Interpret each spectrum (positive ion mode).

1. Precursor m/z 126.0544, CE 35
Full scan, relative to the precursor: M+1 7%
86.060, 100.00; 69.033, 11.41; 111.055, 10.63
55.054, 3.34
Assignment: Ion formula C6H8NO2+; adduct and structure open. Confidence 0.99. It comes off at 5.0 min.
Peak formulas, by exact mass: 69.033 C4H5O+ (loss of C2H3NO)
Chance of each structure for C6H7NO2 [M+H]+: 0.11 1-(2-oxoethenyl)pyrrolidin-2-one, O=C=CN1CCCC1=O; 0.89 not listed

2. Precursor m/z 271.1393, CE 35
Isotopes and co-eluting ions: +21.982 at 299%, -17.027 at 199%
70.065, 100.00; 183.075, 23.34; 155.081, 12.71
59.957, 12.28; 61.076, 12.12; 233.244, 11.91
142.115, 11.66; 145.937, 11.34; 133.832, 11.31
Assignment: Ion C11H19N4O4+, likely [M+H]+ of C11H18N4O4; structure open. Likely class: Carboxylic acids and derivatives. Confidence 0.93. It comes off at 4.9 min.
Peak formulas, by exact mass: 61.076 C2H9N2+; 70.065 C4H8N+; 155.081 C7H11N2O2+; 183.075 C8H11N2O3+ (loss of C3H8N2O)
Chance of each structure for C11H18N4O4 [M+H]+: 0.11 CC(NC(=O)C1CCCN1C(=O)CNC=O)C(N)=O (in silico); 0.08 CC(NC(=O)CNC(=O)C1CCCN1C=O)C(N)=O (in silico); 0.81 not listed

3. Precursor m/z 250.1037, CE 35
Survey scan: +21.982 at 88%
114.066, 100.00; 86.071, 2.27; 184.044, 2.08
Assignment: No annotation. It comes off at 5.1 min.

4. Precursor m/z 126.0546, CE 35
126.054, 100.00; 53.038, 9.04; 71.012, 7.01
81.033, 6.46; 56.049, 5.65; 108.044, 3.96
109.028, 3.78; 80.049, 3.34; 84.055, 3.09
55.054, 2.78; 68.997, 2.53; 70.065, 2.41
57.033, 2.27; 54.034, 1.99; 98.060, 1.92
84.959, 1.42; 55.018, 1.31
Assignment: Ion C6H8NO2+, likely [M+H]+ of C6H7NO2; structure open. Confidence 0.99. It comes off at 5.1 min.
Peak formulas, by exact mass: 53.038 C4H5+ (loss of C2H3NO2); 54.034 C3H4N+ (loss of C3H4O2); 55.018 C3H3O+ (loss of C3H5NO); 55.054 C4H7+ (loss of C2HNO2); 56.049 C3H6N+ (loss of C3H2O2); 57.033 C3H5O+ (loss of C3H3NO); 68.997 C3HO2+ (loss of C3H7N); 70.065 C4H8N+ (loss of C2O2); 71.012 C3H3O2+ (loss of C3H5N); 80.049 C5H6N+ (loss of CH2O2); 81.033 C5H5O+ (loss of CH3NO); 98.060 C5H8NO+ (loss of CO); 108.044 C6H6NO+ (loss of H2O); 109.028 C6H5O2+ (loss of NH3); 126.054 C6H8NO2+ (precursor)
Chance of each structure for C6H7NO2 [M+H]+: 0.06 2-methyl-4H-1,4-oxazepin-5-one, CC1=CNC(=O)C=CO1; 0.04 Cc1occc(=O)c1N (in silico); 0.03 Cc1c(N)occc1=O (in silico); 0.87 not listed

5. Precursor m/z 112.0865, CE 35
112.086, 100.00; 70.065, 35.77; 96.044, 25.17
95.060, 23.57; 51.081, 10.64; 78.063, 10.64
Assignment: Ion formula C5H10N3+; adduct and structure open. May be an in-source fragment. Confidence 1.00. It comes off at 5.0 min.
Peak formulas, by exact mass: 70.065 C4H8N+ (loss of CH2N2); 95.060 C5H7N2+ (loss of NH3); 112.086 C5H10N3+ (precursor)

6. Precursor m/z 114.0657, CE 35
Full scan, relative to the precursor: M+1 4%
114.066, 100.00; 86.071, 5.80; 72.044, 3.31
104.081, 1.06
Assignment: Ion formula C4H8N3O+; adduct and structure open. May be an in-source fragment. Confidence 1.00. It comes off at 5.1 min.
Peak formulas, by exact mass: 72.044 C3H6NO+ (loss of CH2N2); 86.071 C3H8N3+ (loss of CO); 114.066 C4H8N3O+ (precursor)

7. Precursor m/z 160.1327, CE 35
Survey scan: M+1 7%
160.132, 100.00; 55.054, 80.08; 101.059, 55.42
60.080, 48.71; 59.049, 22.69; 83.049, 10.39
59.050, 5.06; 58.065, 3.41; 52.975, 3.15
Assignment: Ion formula C8H18NO2+; adduct and structure open. May be an in-source fragment. Confidence 1.00. It comes off at 5.2 min.
Peak formulas, by exact mass: 55.054 C4H7+; 58.065 C3H8N+; 59.049 C3H7O+; 60.080 C3H10N+; 83.049 C5H7O+ (loss of C3H11NO); 101.059 C5H9O2+ (loss of C3H9N); 160.132 C8H18NO2+ (precursor)

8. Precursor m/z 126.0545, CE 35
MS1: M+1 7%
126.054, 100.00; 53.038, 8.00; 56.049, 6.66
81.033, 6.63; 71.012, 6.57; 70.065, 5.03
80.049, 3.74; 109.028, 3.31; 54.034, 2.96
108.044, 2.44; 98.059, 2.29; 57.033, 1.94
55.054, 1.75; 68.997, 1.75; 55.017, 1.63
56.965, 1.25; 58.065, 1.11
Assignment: Ion formula C6H8NO2+; adduct and structure open. Confidence 1.00. It comes off at 5.0 min.
Peak formulas, by exact mass: 53.038 C4H5+ (loss of C2H3NO2); 54.034 C3H4N+ (loss of C3H4O2); 55.017 C3H3O+ (loss of C3H5NO); 55.054 C4H7+ (loss of C2HNO2); 56.049 C3H6N+ (loss of C3H2O2); 57.033 C3H5O+ (loss of C3H3NO); 68.997 C3HO2+ (loss of C3H7N); 70.065 C4H8N+ (loss of C2O2); 71.012 C3H3O2+ (loss of C3H5N); 80.049 C5H6N+ (loss of CH2O2); 81.033 C5H5O+ (loss of CH3NO); 98.059 C5H8NO+ (loss of CO); 108.044 C6H6NO+ (loss of H2O); 109.028 C6H5O2+ (loss of NH3); 126.054 C6H8NO2+ (precursor)

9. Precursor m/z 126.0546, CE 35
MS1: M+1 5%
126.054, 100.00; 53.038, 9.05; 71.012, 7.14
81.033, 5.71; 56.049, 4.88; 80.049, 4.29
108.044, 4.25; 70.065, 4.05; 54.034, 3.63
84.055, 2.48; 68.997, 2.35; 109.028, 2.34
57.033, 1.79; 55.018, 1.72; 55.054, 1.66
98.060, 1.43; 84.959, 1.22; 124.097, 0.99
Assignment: Ion formula C6H8NO2+; adduct and structure open. Confidence 1.00. It comes off at 5.1 min.
Peak formulas, by exact mass: 53.038 C4H5+ (loss of C2H3NO2); 54.034 C3H4N+ (loss of C3H4O2); 55.018 C3H3O+ (loss of C3H5NO); 55.054 C4H7+ (loss of C2HNO2); 56.049 C3H6N+ (loss of C3H2O2); 57.033 C3H5O+ (loss of C3H3NO); 68.997 C3HO2+ (loss of C3H7N); 70.065 C4H8N+ (loss of C2O2); 71.012 C3H3O2+ (loss of C3H5N); 80.049 C5H6N+ (loss of CH2O2); 81.033 C5H5O+ (loss of CH3NO); 98.060 C5H8NO+ (loss of CO); 108.044 C6H6NO+ (loss of H2O); 109.028 C6H5O2+ (loss of NH3); 126.054 C6H8NO2+ (precursor)

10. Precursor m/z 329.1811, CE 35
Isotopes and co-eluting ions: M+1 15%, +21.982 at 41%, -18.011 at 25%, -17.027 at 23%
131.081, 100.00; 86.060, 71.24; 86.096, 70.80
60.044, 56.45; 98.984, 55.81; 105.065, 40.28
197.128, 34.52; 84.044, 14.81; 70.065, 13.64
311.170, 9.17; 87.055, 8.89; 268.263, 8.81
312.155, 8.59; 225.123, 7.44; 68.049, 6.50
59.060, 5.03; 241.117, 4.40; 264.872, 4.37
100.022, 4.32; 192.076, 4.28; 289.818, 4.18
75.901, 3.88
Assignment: Ion C14H25N4O5+, likely [M+H]+ of C14H24N4O5; structure open. Confidence 0.86. It comes off at 5.0 min.
Peak formulas, by exact mass: 59.060 C2H7N2+; 60.044 C2H6NO+; 68.049 C4H6N+; 70.065 C4H8N+; 84.044 C4H6NO+; 86.060 C4H8NO+; 86.096 C5H12N+; 87.055 C3H7N2O+; 105.065 C3H9N2O2+; 131.081 C5H11N2O2+; 197.128 C10H17N2O2+; 225.123 C11H17N2O3+; 241.117 C11H17N2O4+ (loss of C3H8N2O); 311.170 C14H23N4O4+ (loss of H2O)

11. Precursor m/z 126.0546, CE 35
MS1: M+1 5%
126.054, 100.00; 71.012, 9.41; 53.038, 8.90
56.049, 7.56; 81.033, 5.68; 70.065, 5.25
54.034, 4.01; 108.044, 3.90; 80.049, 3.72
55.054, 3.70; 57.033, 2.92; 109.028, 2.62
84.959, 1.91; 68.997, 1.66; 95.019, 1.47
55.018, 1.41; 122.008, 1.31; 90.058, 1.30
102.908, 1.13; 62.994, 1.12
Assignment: Ion formula C6H8NO2+; adduct and structure open. Confidence 1.00. It comes off at 4.9 min.
Peak formulas, by exact mass: 53.038 C4H5+ (loss of C2H3NO2); 54.034 C3H4N+ (loss of C3H4O2); 55.018 C3H3O+ (loss of C3H5NO); 55.054 C4H7+ (loss of C2HNO2); 56.049 C3H6N+ (loss of C3H2O2); 57.033 C3H5O+ (loss of C3H3NO); 68.997 C3HO2+ (loss of C3H7N); 70.065 C4H8N+ (loss of C2O2); 71.012 C3H3O2+ (loss of C3H5N); 80.049 C5H6N+ (loss of CH2O2); 81.033 C5H5O+ (loss of CH3NO); 108.044 C6H6NO+ (loss of H2O); 109.028 C6H5O2+ (loss of NH3); 126.054 C6H8NO2+ (precursor)

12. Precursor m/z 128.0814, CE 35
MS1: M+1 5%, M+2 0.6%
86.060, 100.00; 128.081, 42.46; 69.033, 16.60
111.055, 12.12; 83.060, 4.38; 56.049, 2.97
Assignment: Ion formula C5H10N3O+; adduct and structure open. Confidence 1.00. It comes off at 4.9 min.
Peak formulas, by exact mass: 69.033 C4H5O+ (loss of CH5N3); 83.060 C4H7N2+ (loss of CH3NO); 86.060 C4H8NO+ (loss of CH2N2); 111.055 C5H7N2O+ (loss of NH3); 128.081 C5H10N3O+ (precursor)

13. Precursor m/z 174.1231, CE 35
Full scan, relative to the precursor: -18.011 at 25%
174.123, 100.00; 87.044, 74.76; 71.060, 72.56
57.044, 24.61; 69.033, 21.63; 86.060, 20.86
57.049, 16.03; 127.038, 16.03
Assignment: Ion C7H16N3O2+, likely [M+H]+ of C7H15N3O2; structure open. Likely class: Carboxylic acids and derivatives. Confidence 0.91. It comes off at 5.0 min.
Peak formulas, by exact mass: 57.044 C2H5N2+; 69.033 C4H5O+; 71.060 C3H7N2+; 86.060 C4H8NO+ (loss of C3H8N2O); 87.044 C4H7O2+ (loss of C3H9N3); 174.123 C7H16N3O2+ (precursor)
Chance of each structure for C7H15N3O2 [M+H]+: 0.21 CN=C(NC)NCCCC(=O)O (in silico); 0.79 not listed

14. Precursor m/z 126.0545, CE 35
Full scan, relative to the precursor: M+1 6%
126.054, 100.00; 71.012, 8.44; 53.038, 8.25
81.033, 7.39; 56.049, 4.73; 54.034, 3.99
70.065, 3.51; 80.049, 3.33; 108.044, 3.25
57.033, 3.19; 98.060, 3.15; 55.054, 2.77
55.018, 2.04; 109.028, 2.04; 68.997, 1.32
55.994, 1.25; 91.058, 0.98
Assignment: Ion C6H8NO2+, likely [M+H]+ of C6H7NO2; structure open. Confidence 0.99. It comes off at 5.2 min.
Peak formulas, by exact mass: 53.038 C4H5+ (loss of C2H3NO2); 54.034 C3H4N+ (loss of C3H4O2); 55.018 C3H3O+ (loss of C3H5NO); 55.054 C4H7+ (loss of C2HNO2); 56.049 C3H6N+ (loss of C3H2O2); 57.033 C3H5O+ (loss of C3H3NO); 68.997 C3HO2+ (loss of C3H7N); 70.065 C4H8N+ (loss of C2O2); 71.012 C3H3O2+ (loss of C3H5N); 80.049 C5H6N+ (loss of CH2O2); 81.033 C5H5O+ (loss of CH3NO); 98.060 C5H8NO+ (loss of CO); 108.044 C6H6NO+ (loss of H2O); 109.028 C6H5O2+ (loss of NH3); 126.054 C6H8NO2+ (precursor)
Chance of each structure for C6H7NO2 [M+H]+: 0.06 2-methyl-4H-1,4-oxazepin-5-one, CC1=CNC(=O)C=CO1; 0.04 Cc1occc(=O)c1N (in silico); 0.03 Cc1c(N)occc1=O (in silico); 0.87 not listed

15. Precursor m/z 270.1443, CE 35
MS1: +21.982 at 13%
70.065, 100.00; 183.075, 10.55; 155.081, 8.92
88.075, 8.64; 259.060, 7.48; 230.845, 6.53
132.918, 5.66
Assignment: Ion C12H20N3O4+, likely [M+H]+ of C12H19N3O4; structure open. Confidence 0.98. It comes off at 5.0 min.
Peak formulas, by exact mass: 70.065 C4H8N+; 88.075 C4H10NO+; 155.081 C7H11N2O2+; 183.075 C8H11N2O3+ (loss of C4H9NO)

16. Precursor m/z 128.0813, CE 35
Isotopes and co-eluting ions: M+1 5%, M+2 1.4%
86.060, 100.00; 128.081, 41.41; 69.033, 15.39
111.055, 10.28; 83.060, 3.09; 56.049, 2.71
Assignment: Ion formula C5H10N3O+; adduct and structure open. Confidence 1.00. It comes off at 5.0 min.
Peak formulas, by exact mass: 69.033 C4H5O+ (loss of CH5N3); 86.060 C4H8NO+ (loss of CH2N2); 111.055 C5H7N2O+ (loss of NH3); 128.081 C5H10N3O+ (precursor)
Chance of each structure: 0.07 4-guanidinobutanoic acid, NC(N)=NCCCC(=O)O as [M+H-H2O]+; 0.04 NC1=NCCCC(=O)N1 as [M+H]+ (in silico); 0.89 not listed

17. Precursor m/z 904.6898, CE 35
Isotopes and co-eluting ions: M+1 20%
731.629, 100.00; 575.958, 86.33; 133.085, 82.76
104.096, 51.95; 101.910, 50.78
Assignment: No confident match or formula. It comes off at 5.0 min.

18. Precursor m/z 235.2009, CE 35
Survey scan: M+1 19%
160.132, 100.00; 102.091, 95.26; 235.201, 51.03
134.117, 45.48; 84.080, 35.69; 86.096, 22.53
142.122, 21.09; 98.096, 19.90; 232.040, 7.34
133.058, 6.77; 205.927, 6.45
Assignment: Ion formula C11H27N2O3+; adduct and structure open. Confidence 1.00. It comes off at 5.2 min.
Peak formulas, by exact mass: 84.080 C5H10N+; 86.096 C5H12N+; 98.096 C6H12N+; 102.091 C5H12NO+; 134.117 C6H16NO2+; 142.122 C8H16NO+ (loss of C3H11NO2); 160.132 C8H18NO2+ (loss of C3H9NO); 235.201 C11H27N2O3+ (precursor)

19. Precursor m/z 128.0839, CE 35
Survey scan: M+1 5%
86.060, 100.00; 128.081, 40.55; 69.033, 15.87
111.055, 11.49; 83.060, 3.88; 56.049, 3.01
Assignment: Ion C5H10N3O+, likely [M+H]+ of C5H9N3O; structure open. Confidence 0.90. It comes off at 4.9 min.
Peak formulas, by exact mass: 69.033 C4H5O+ (loss of CH5N3); 86.060 C4H8NO+ (loss of CH2N2); 111.055 C5H7N2O+ (loss of NH3); 128.081 C5H10N3O+ (precursor)
Chance of each structure for C5H11N3O2 [M+H-H2O]+: 0.11 4-guanidinobutanoic acid, NC(N)=NCCCC(=O)O; 0.89 not listed

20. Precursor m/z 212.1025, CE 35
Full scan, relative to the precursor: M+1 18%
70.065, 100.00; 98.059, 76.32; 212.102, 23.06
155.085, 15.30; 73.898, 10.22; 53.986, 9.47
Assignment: Ion formula C9H14N3O3+; adduct and structure open. Confidence 0.97. It comes off at 5.0 min.
Peak formulas, by exact mass: 70.065 C4H8N+; 98.059 C5H8NO+; 212.102 C9H14N3O3+ (precursor)
Chance of each structure for C9H13N3O3 [M+H]+: 0.10 O=C1CNC(=O)C2CCCN2C(=O)CN1 (in silico); 0.90 not listed

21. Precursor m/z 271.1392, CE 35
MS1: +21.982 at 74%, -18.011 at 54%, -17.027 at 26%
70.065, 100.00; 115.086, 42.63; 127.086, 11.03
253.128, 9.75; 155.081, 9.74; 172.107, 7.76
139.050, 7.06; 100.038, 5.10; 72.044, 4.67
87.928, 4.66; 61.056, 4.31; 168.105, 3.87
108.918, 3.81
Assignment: Ion C11H19N4O4+, likely [M+H]+ of C11H18N4O4; structure open. Confidence 0.99. It comes off at 5.2 min.
Peak formulas, by exact mass: 70.065 C4H8N+; 72.044 C3H6NO+; 100.038 C4H6NO2+; 115.086 C5H11N2O+; 127.086 C6H11N2O+; 139.050 C6H7N2O2+; 155.081 C7H11N2O2+; 172.107 C7H14N3O2+ (loss of C4H5NO2); 253.128 C11H17N4O3+ (loss of H2O)
Chance of each structure for C11H18N4O4 [M+H]+: 0.19 CC(=O)NCC(=O)NCC(=O)N1CCCC1C(N)=O (in silico); 0.81 not listed

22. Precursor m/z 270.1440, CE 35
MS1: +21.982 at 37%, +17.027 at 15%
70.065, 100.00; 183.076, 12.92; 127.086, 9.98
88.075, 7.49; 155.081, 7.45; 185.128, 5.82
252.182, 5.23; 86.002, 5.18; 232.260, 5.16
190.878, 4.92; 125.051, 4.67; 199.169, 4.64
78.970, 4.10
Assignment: Ion C12H20N3O4+, likely [M+H]+ of C12H19N3O4; structure open. Confidence 0.98. It comes off at 5.0 min.
Peak formulas, by exact mass: 70.065 C4H8N+; 88.075 C4H10NO+; 127.086 C6H11N2O+; 155.081 C7H11N2O2+; 183.076 C8H11N2O3+ (loss of C4H9NO); 185.128 C9H17N2O2+ (loss of C3H3NO2)

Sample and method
Instrument: Obitrap ID-X Tribrid
Run type: pooled QC
Method: HILIC, positive ESI, metabolomics
Sample: material: Bone
Dataset: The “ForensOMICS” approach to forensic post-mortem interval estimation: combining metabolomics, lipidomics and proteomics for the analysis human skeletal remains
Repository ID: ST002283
